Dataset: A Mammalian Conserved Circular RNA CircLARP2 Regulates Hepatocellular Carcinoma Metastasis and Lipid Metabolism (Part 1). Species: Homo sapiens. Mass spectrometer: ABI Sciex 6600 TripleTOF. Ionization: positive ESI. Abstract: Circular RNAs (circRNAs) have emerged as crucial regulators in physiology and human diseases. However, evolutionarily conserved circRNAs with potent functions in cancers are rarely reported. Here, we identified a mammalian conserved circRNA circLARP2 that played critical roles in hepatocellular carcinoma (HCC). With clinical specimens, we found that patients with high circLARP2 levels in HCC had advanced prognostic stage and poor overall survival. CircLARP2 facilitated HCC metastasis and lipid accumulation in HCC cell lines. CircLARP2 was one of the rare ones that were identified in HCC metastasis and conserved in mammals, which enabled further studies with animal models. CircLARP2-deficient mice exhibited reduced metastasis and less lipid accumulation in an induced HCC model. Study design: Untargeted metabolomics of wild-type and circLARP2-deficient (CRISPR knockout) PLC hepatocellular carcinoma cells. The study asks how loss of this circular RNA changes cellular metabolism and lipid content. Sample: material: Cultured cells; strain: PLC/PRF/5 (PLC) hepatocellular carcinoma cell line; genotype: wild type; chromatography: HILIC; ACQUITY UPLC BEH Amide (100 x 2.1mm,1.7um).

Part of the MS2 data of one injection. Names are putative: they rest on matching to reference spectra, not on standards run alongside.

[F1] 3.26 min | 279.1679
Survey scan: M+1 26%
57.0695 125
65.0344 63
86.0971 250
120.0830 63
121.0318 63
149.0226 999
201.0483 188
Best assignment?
Ion C15H23N2O3+, likely [M+H]+ of C15H22N2O3; structure open. Class: Carboxylic acids and derivatives. Confidence 0.97.
Possible structures for C15H22N2O3 [M+H]+ (probability): H-Leu-Phe-OH, CC(C)CC(N)C(=O)NC(Cc1ccccc1)C(=O)O: 5%; H-Phe-Leu-OH, CC(C)CC(NC(=O)C(N)Cc1ccccc1)C(=O)O: 5%; other: 90%
Peak formulas, by exact mass: 57.0695 C4H9+; 86.0971 C5H12N+; 149.0226 C8H5O3+

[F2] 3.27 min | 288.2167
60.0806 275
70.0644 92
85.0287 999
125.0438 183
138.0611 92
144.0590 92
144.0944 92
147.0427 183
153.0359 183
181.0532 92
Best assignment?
The ion is C15H30NO4+. Class: Fatty Acyls. Confidence 0.98.
Peak formulas, by exact mass: 60.0806 C3H10N+; 70.0644 C4H8N+; 85.0287 C4H5O2+

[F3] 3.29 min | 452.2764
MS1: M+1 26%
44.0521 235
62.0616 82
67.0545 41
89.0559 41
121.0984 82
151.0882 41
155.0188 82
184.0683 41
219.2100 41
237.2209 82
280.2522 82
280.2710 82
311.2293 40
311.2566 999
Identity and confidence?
Fragments are those of a lysophosphatidylethanolamine. Mass fits LPE 16:1, C21H42NO7P, as [M+H]+. The chain is known only by its carbons and double bonds.
Peak formulas, by exact mass: 67.0545 C5H7+; 219.2100 C16H27+; 237.2209 C16H29O+; 311.2566 C19H35O3+

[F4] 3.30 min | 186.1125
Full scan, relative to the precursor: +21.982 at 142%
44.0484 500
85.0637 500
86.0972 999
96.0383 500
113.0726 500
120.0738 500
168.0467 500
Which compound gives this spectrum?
The ion is C9H16NO3+. This ion alone may not settle the call. Confidence 0.96.
Peak formulas, by exact mass: 44.0484 C2H6N+; 85.0637 C5H9O+; 86.0972 C5H12N+

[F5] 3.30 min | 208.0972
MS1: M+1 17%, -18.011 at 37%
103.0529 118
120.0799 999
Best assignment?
Level 2: N-acetylphenylalanine | C11H13NO3 | [M+H]+ | CC(=O)NC(Cc1ccccc1)C(=O)O. (Carboxylic acids and derivatives).
Peak formulas, by exact mass: 103.0529 C8H7+; 120.0799 C8H10N+ phenylalanine immonium

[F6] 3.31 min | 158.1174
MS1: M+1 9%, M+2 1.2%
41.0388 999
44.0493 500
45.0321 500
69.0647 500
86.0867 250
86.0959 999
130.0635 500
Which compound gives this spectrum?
The ion is C8H16NO2+. Confidence 0.97.
Peak formulas, by exact mass: 41.0388 C3H5+; 44.0493 C2H6N+; 45.0321 C2H5O+; 86.0959 C5H12N+

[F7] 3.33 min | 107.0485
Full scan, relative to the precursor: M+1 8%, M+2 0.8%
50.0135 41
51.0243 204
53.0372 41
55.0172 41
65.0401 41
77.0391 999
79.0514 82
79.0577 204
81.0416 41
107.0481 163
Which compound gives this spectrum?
The ion is C7H7O+. Confidence 1.00.
Peak formulas, by exact mass: 51.0243 C4H3+; 53.0372 C4H5+; 55.0172 C3H3O+; 77.0391 C6H5+; 107.0481 C7H7O+ precursor

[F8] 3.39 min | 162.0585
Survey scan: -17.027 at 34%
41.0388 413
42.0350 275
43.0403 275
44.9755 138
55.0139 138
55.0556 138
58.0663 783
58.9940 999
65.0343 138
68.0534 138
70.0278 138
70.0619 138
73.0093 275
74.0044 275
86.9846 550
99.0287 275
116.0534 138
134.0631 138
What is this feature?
Ion C6H12NO2S+, likely [M+H]+ of C6H11NO2S; structure open. Class: Carboxylic acids and derivatives. Confidence 0.95.
Possible structures for C6H11NO2S [M+H]+ (probability): 2-ethyl-1,3-thiazolidine-4-carboxylic acid, CCC1NC(C(=O)O)CS1: 30%; CC1(C)NC(C(=O)O)CS1: 12%; 6-methylthiomorpholine-3-carboxylic acid, CC1CNC(C(=O)O)CS1: 11%; other: 47%
Peak formulas, by exact mass: 41.0388 C3H5+; 42.0350 C2H4N+; 58.0663 C3H8N+; 58.9940 C2H3S+; 70.0278 C3H4NO+; 73.0093 C3H5S+; 74.0044 C2H4NS+; 116.0534 C5H10NS+; 134.0631 C5H12NOS+

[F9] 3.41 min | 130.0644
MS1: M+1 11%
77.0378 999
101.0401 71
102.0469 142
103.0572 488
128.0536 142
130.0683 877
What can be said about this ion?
Quinoline, C9H7N, [M+H]+, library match (level 2). SMILES c1ccc2ncccc2c1. (Organoheterocyclic compounds > Quinolines and derivatives).
Peak formulas, by exact mass: 77.0378 C6H5+

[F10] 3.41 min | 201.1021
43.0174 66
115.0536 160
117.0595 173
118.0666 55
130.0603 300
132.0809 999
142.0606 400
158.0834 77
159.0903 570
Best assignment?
The ion is C12H13N2O+. Class: Indoles and derivatives. Confidence 0.98.
Possible structures for C12H12N2O [M+H]+ (probability): CC1=NCC(c2c[nH]c3ccccc23)O1 (in silico): 7%; CC(=O)N1C=c2cccc3c2=C(CN3)C1: 5%; other: 88%
Peak formulas, by exact mass: 43.0174 C2H3O+; 115.0536 C9H7+; 132.0809 C9H10N+; 159.0903 C10H11N2+

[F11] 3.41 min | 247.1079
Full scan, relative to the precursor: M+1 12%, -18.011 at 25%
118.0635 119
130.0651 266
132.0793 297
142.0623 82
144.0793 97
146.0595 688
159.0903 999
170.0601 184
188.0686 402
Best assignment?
Neutral formula C13H14N2O3 ([M+H]+); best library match N-Acetyltryptophan, SMILES CC(=O)NC(Cc1c[nH]c2ccccc12)C(=O)O. Belongs to Organic acids and derivatives / Carboxylic acids and derivatives.
Peak formulas, by exact mass: 118.0635 C8H8N+ from *c1c[nH]c2ccccc12; 130.0651 C9H8N+ indolylmethyl (quinolinium); 132.0793 C9H10N+ from *Cc1c[nH]c2ccccc12; 144.0793 C10H10N+; 146.0595 C9H8NO+; 159.0903 C10H11N2+ tryptophan immonium; 170.0601 C11H8NO+; 188.0686 C11H10NO2+ from *C(Cc1c[nH]c2ccccc12)C(=O)O

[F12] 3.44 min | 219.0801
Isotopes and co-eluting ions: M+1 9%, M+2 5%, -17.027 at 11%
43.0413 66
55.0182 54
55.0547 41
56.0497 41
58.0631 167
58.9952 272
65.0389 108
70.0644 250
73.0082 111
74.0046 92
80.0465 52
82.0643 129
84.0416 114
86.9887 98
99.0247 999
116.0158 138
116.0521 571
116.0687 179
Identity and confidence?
Ion C8H15N2O3S+, likely [M+H]+ of C8H14N2O3S; structure open. Class: Carboxylic acids and derivatives. Confidence 0.99.
Possible structures for C8H14N2O3S [M+H]+ (probability): CC1(C)NC(C(=O)NCC(=O)O)CS1 (in silico): 11%; CCC1NC(C(=O)NCC(=O)O)CS1 (in silico): 6%; C=CCSCC(N)C(=O)NCC(=O)O (in silico): 3%; other: 80%
Peak formulas, by exact mass: 55.0182 C3H3O+; 55.0547 C4H7+; 56.0497 C3H6N+; 58.9952 C2H3S+; 65.0389 C5H5+; 70.0644 C4H8N+; 74.0046 C2H4NS+; 82.0643 C5H8N+; 86.9887 C3H3OS+; 99.0247 C5H7S+; 116.0158 C4H6NOS+; 116.0521 C5H10NS+

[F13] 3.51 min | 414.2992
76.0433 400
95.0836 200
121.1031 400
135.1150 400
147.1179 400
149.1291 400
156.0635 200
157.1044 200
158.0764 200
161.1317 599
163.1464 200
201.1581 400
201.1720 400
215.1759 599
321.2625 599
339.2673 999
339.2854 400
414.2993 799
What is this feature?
The ion is C26H40NO3+. Confidence 0.96.
Possible structures for C26H41NO4 [M+H-H2O]+ (probability): CC(CCC(=O)NCC(=O)O)C1CCC2C3CC=C4CC(O)CCC4(C)C3CCC12C: 30%; CC(CCC(=O)NCC(=O)O)C1CCC2C3CCC4CC(=O)CCC4(C)C3CCC12C (in silico): 4%; other: 66%
Peak formulas, by exact mass: 147.1179 C11H15+; 161.1317 C12H17+; 163.1464 C12H19+; 339.2673 C24H35O+; 414.2993 C26H40NO3+ precursor

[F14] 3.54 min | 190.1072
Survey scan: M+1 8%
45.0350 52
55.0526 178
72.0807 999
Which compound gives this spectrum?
The ion is C8H16NO4+. Class: Carboxylic acids and derivatives. Confidence 1.00.
Peak formulas, by exact mass: 55.0526 C4H7+; 72.0807 C4H10N+

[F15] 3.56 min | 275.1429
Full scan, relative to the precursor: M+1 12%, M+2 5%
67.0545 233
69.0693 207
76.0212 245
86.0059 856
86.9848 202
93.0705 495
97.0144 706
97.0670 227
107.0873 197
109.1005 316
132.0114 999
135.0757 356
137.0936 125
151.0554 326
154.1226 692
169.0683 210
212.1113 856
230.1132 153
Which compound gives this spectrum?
Ion C12H23N2O3S+, likely [M+H]+ of C12H22N2O3S; structure open. Class: Carboxylic acids and derivatives. Confidence 0.78.
Possible structures for C12H22N2O3S [M+H]+ (probability): NC(=O)CCCCCCCC1NC(C(=O)O)CS1 (in silico): 13%; other: 87%
Peak formulas, by exact mass: 67.0545 C5H7+; 69.0693 C5H9+; 76.0212 C2H6NS+; 86.0059 C3H4NS+; 93.0705 C7H9+; 109.1005 C8H13+; 132.0114 C4H6NO2S+; 135.0757 C4H11N2O3+; 151.0554 C12H7+; 154.1226 C9H16NO+; 169.0683 C9H13OS+; 212.1113 C11H18NOS+

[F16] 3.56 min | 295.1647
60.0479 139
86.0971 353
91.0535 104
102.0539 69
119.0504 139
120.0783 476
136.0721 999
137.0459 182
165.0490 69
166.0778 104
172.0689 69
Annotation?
Ion C15H23N2O4+, likely [M+H]+ of C15H22N2O4; structure open. Class: Carboxylic acids and derivatives. Confidence 0.94.
Possible structures for C15H22N2O4 [M+H]+ (probability): H-Leu-Tyr-OH, CC(C)CC(N)C(=O)NC(Cc1ccc(O)cc1)C(=O)O: 13%; H-Tyr-Leu-OH, CC(C)CC(NC(=O)C(N)Cc1ccc(O)cc1)C(=O)O: 5%; H-Tyr-Ile-OH, CCC(C)C(NC(=O)C(N)Cc1ccc(O)cc1)C(=O)O: 4%; other: 78%
Peak formulas, by exact mass: 86.0971 C5H12N+; 91.0535 C7H7+; 102.0539 C4H8NO2+

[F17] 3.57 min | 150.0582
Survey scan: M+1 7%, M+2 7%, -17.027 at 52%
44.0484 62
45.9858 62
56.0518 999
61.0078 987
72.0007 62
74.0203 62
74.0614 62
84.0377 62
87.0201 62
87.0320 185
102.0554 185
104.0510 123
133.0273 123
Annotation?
[M+H]+ of Methionine (C5H11NO2S); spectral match. CSCCC(N)C(=O)O. Belongs to Organic acids and derivatives > Carboxylic acids and derivatives.
Peak formulas, by exact mass: 44.0484 C2H6N+; 102.0554 C4H8NO2+

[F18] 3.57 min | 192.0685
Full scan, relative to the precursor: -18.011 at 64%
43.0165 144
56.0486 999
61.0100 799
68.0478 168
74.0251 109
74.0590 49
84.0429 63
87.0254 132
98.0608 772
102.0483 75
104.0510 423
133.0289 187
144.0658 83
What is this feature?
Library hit: N-acetyl-dl-methionine; C7H13NO3S; [M+H]+; CSCCC(NC(C)=O)C(=O)O. Isomers are not excluded. Class: Organic acids and derivatives > Carboxylic acids and derivatives.
Peak formulas, by exact mass: 43.0165 C2H3O+; 56.0486 C3H6N+; 61.0100 C2H5S+; 74.0590 C3H8NO+; 84.0429 C4H6NO+; 87.0254 C4H7S+; 98.0608 C5H8NO+; 144.0658 C6H10NO3+

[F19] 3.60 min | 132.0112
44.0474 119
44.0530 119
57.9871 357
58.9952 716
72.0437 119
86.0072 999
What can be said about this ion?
The ion is C4H6NO2S+. Confidence 0.92.
Peak formulas, by exact mass: 58.9952 C2H3S+; 72.0437 C3H6NO+; 86.0072 C3H4NS+

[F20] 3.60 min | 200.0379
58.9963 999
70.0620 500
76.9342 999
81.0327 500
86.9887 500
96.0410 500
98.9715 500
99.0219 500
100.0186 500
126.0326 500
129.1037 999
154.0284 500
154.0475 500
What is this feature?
No annotation.

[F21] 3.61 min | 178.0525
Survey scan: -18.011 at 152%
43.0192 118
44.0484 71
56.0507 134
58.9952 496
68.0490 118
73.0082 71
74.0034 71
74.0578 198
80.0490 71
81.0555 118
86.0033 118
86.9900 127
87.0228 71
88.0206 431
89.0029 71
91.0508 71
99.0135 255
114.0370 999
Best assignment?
Ion C6H12NO3S+, likely [M+H]+ of C6H11NO3S; structure open. Class: Carboxylic acids and derivatives. Confidence 0.95.
Possible structures for C6H11NO3S [M+H]+ (probability): 2-(2-oxopropylamino)-3-sulfanylpropanoic acid, CC(=O)CNC(CS)C(=O)O: 10%; CC(O)C1NC(C(=O)O)CS1 (in silico): 7%; 5-methyl-1-oxido-1,4-thiazinan-1-ium-3-carboxylic acid, CC1C[S+]([O-])CC(C(=O)O)N1: 5%; other: 78%
Peak formulas, by exact mass: 43.0192 C2H3O+; 44.0484 C2H6N+; 56.0507 C3H6N+; 58.9952 C2H3S+; 68.0490 C4H6N+; 80.0490 C5H6N+; 86.9900 C3H3OS+; 88.0206 C3H6NS+; 114.0370 C5H8NS+

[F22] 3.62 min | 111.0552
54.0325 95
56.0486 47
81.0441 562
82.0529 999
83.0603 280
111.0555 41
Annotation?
Ion C5H7N2O+, likely [M+H]+ of C5H6N2O; structure open. Class: Azoles. Confidence 1.00.
Possible structures for C5H6N2O [M+H]+ (probability): Imidazole-4-acetaldehyde, O=CCc1c[nH]cn1: 49%; other: 51%
Peak formulas, by exact mass: 54.0325 C3H4N+; 56.0486 C3H6N+; 81.0441 C4H5N2+; 83.0603 C4H7N2+; 111.0555 C5H7N2O+ precursor

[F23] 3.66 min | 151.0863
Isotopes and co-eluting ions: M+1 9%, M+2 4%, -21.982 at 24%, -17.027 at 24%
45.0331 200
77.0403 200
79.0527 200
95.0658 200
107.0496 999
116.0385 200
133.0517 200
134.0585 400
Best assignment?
Ion C8H11N2O+, likely [M+H]+ of C8H10N2O; structure open. Confidence 0.93.
Possible structures for C8H10N2O [M+H]+ (probability): 2-(2-hydroxyphenyl)ethanimidamide, N=C(N)Cc1ccccc1O: 7%; 2-(4-hydroxyphenyl)ethanimidamide, N=C(N)Cc1ccc(O)cc1: 7%; other: 86%
Peak formulas, by exact mass: 45.0331 C2H5O+; 79.0527 C6H7+; 107.0496 C7H7O+; 134.0585 C8H8NO+

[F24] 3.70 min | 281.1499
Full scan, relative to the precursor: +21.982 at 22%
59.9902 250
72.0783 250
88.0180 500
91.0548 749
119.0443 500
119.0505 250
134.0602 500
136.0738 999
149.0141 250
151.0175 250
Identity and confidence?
The ion is C14H21N2O4+. Class: Carboxylic acids and derivatives. Confidence 0.92.
Possible structures for C14H20N2O4 [M+H]+ (probability): Tyrosyl-Valine, CC(C)C(NC(=O)C(N)Cc1ccc(O)cc1)C(=O)O: 11%; other: 89%
Peak formulas, by exact mass: 91.0548 C7H7+; 119.0443 C3H7N2O3+; 134.0602 C8H8NO+

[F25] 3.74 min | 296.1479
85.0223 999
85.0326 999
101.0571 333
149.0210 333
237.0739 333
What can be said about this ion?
No confident match or formula.

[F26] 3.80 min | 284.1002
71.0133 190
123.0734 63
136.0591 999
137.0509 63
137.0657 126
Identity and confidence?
Ion C10H14N5O5+, likely [M+H]+ of C10H13N5O5; structure open. Confidence 0.96.
Peak formulas, by exact mass: 71.0133 C3H3O2+

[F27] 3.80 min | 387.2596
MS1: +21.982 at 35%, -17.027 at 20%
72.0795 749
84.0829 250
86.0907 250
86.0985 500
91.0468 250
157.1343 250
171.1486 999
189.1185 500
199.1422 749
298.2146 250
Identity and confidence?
Ion C18H35N4O5+, likely [M+H]+ of C18H34N4O5; structure open. Class: Polypeptides. Confidence 0.96.
Possible structures for C18H34N4O5 [M+H]+ (probability): CC(NC(=O)C(NC(=O)C(NC(=O)C(N)C(C)C)C(C)C)C(C)C)C(=O)O (in silico): 14%; other: 86%
Peak formulas, by exact mass: 72.0795 C4H10N+; 157.1343 C8H17N2O+; 171.1486 C9H19N2O+; 199.1422 C10H19N2O2+

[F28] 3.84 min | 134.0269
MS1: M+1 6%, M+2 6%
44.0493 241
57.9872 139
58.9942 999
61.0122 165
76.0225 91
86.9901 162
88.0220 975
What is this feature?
Thiazolidine-4-carboxylic acid, C4H7NO2S, [M+H]+, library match (level 2). SMILES O=C(O)C1CSCN1. Belongs to Organic acids and derivatives > Carboxylic acids and derivatives.
Peak formulas, by exact mass: 44.0493 C2H6N+; 58.9942 C2H3S+; 76.0225 C2H6NS+; 86.9901 C3H3OS+; 88.0220 C3H6NS+

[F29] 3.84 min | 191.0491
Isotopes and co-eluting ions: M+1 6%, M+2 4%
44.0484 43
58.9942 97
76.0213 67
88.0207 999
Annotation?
Ion C6H11N2O3S+, likely [M+H]+ of C6H10N2O3S; structure open. Class: Carboxylic acids and derivatives. Confidence 0.99.
Possible structures for C6H10N2O3S [M+H]+ (probability): 2-[[(4R)-1,3-thiazolidine-4-carbonyl]amino]acetic acid, O=C(O)CNC(=O)C1CSCN1 (in silico): 19%; other: 81%
Peak formulas, by exact mass: 44.0484 C2H6N+; 58.9942 C2H3S+; 76.0213 C2H6NS+; 88.0207 C3H6NS+
